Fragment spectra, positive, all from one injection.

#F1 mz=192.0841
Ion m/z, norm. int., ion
119.049, 4, 
149.029, 16, C8H7NS+•
150.037, 13, C8H8NS+ loss of C3H6
162.038, 2, C9H8NS+ loss of C2H6
163.045, 15, C9H9NS+•
164.984, 4, 
165.037, 2, 
192.084, 100, C11H14NS+ (precursor)
Interpretation: Composition C11H14NS+; not identified further. It comes off at 680 s. CE 30.

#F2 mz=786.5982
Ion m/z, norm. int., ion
60.082, 7, C3H10N+
71.074, 3, 
86.097, 44, C5H12N+
98.984, 1, 
104.107, 2, 
125.000, 22, C2H6O4P+
184.074, 100, C5H15NO4P+
185.077, 2, 
Interpretation: Lipid: PC 36:2 (C44H84NO8P, [M+H]+). Only the total of carbons and double bonds is known. It comes off at 681 s. CE 30.

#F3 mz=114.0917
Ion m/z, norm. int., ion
58.066, 3, C3H8N+ loss of C3H4O
68.050, 1, C4H6N+ loss of C2H6O
69.071, 8, C5H9+ loss of CH3NO
72.082, 1, C4H10N+ loss of C2H2O
79.055, 8, C6H7+ loss of H2O + NH3
96.081, 9, C6H10N+ loss of H2O
97.066, 2, C6H9O+ loss of NH3
109.866, 1, 
114.092, 100, C6H12NO+ (precursor)
Interpretation: Composition C6H12NO+; not identified further. It comes off at 681 s. CE 30.

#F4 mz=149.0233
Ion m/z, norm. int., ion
64.074, 2, 
65.039, 10, C5H5+ loss of C3O3
80.026, 3, 
93.034, 4, C6H5O+ loss of C2O2
97.127, 2, 
98.038, 2, 
109.011, 38, 
121.029, 44, C7H5O2+ loss of CO
149.023, 100, C8H5O3+ (precursor)
Interpretation: Composition C8H5O3+; not identified further. Possibly formed in the source. It comes off at 681 s. CE 30.

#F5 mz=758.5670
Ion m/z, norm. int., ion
60.082, 9, C3H10N+
71.074, 3, 
73.048, 9, 
86.097, 45, C5H12N+
87.101, 2, 
91.058, 2, 
104.108, 2, 
125.000, 24, C2H6O4P+
149.045, 4, C5H9O5+
167.056, 3, 
184.074, 100, C5H15NO4P+
185.077, 2, 
225.043, 2, 
299.062, 4, 
Interpretation: [M+H]+ of PC 34:2, C42H80NO8P (rule-based lipid annotation). Only the total of carbons and double bonds is known. It comes off at 682 s. CE 30.

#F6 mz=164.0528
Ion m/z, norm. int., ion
82.066, 2, C5H8N+ loss of C4H2S
109.011, 2, C6H5S+ loss of C3H5N
133.029, 3, 
149.030, 12, C8H7NS+•
153.177, 2, 
164.053, 100, C9H10NS+ (precursor)
Interpretation: C9H10NS+; most likely C9H9NS as [M+H]+. No structure assigned. It comes off at 683 s. CE 30.
Candidates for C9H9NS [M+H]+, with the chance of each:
- 2-ethyl-1,3-benzothiazole, CCc1nc2ccccc2s1: 49%
- 2,5-Dimethylbenzothiazole, Cc1ccc2sc(C)nc2c1: 5%
- 2,6-dimethyl-1,3-benzothiazole, Cc1ccc2nc(C)sc2c1: 4%
- other: 42%

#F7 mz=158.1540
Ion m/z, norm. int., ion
57.071, 15, C4H9+ loss of C5H11NO
102.092, 52, C5H12NO+ loss of C4H8
117.103, 19, 
143.074, 15, 
148.975, 13, 
158.154, 100, C9H20NO+ (precursor)
Interpretation: Composition C9H20NO+; not identified further. It comes off at 683 s. CE 30.
Candidates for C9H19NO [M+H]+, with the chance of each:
- N,N-dibutylformamide, CCCCN(C=O)CCCC: 38%
- N-tert-butyl-2,2-dimethylpropanamide, CC(C)(C)NC(=O)C(C)(C)C: 6%
- other: 56%

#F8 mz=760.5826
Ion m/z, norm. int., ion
60.082, 8, C3H10N+
71.074, 3, 
73.048, 1, 
86.097, 40, C5H12N+
98.985, 1, 
104.108, 2, 
125.000, 20, C2H6O4P+
184.074, 100, C5H15NO4P+
185.077, 2, 
Interpretation: Level 3: PC 34:1 | C42H82NO8P | [M+H]+. It comes off at 684 s. CE 30.

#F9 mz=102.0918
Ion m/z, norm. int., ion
58.066, 31, C3H8N+ loss of C2H4O
59.074, 7, 
60.045, 4, 
72.082, 16, C4H10N+ loss of CH2O
73.089, 3, 
74.061, 16, C3H8NO+ loss of C2H4
74.097, 100, C4H12N+ loss of CO
102.092, 60, C5H12NO+ (precursor)
Interpretation: Composition C5H12NO+; not identified further. It comes off at 685 s. CE 30.

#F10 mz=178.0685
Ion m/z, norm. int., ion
108.897, 2, 
121.085, 3, 
136.022, 9, C7H6NS+ loss of C3H6
147.894, 2, 
163.045, 20, C9H9NS+•
164.983, 3, 
165.116, 2, 
178.069, 100, C10H12NS+ (precursor)
Interpretation: C10H12NS+; most likely C10H11NS as [M+H]+. No structure assigned. It comes off at 685 s. CE 30.
Candidates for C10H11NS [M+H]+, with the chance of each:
- 2-propan-2-yl-1,3-benzothiazole, CC(C)c1nc2ccccc2s1: 7%
- 2-propan-2-ylthieno[2,3-b]pyridine, CC(C)c1cc2cccnc2s1: 4%
- other: 89%

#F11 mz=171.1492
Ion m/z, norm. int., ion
55.028, 12, 
55.055, 13, C4H7+ loss of C5H12N2O
55.896, 13, 
57.071, 19, C4H9+ loss of C5H10N2O
72.045, 100, C3H6NO+ loss of C6H13N
83.087, 15, C6H11+ loss of C3H8N2O
89.071, 31, C3H9N2O+ loss of C6H10
164.982, 30, 
Interpretation: C9H19N2O+; most likely C9H18N2O as [M+H]+. No structure assigned. It comes off at 686 s. CE 30.
Candidates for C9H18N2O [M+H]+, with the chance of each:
- 3-Cyclohexyl-1,1-dimethylurea, CN(C)C(=O)NC1CCCCC1: 25%
- other: 75%

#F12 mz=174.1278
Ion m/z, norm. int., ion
57.071, 2, 
81.071, 1, 
91.055, 1, 
106.066, 3, 
117.058, 3, 
118.065, 13, C8H8N+ loss of C4H8
130.066, 1, 
131.073, 3, 
132.081, 45, C9H10N+ loss of C3H6
144.081, 7, C10H10N+ loss of C2H6
145.089, 9, C10H11N+•
146.096, 3, 
158.097, 3, C11H12N+ loss of CH4
159.105, 11, C11H13N+•
164.932, 1, 
164.945, 1, 
164.989, 1, 
174.128, 100, C12H16N+ (precursor)
Interpretation: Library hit: 2,2,4-Trimethyl-1,2-dihydroquinoline; C12H15N; [M+H]+; CC1=CC(C)(C)Nc2ccccc21. It comes off at 687 s. CE 30.

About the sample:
Organism: Homo sapiens
Instrument: Thermo Q Exactive Orbitrap
Material: cultured cells
Strain: T24 bladder cancer cell line
Treatment: normoxia (control)
Method: positive mode, reversed phase
Time: 24 h
Sample: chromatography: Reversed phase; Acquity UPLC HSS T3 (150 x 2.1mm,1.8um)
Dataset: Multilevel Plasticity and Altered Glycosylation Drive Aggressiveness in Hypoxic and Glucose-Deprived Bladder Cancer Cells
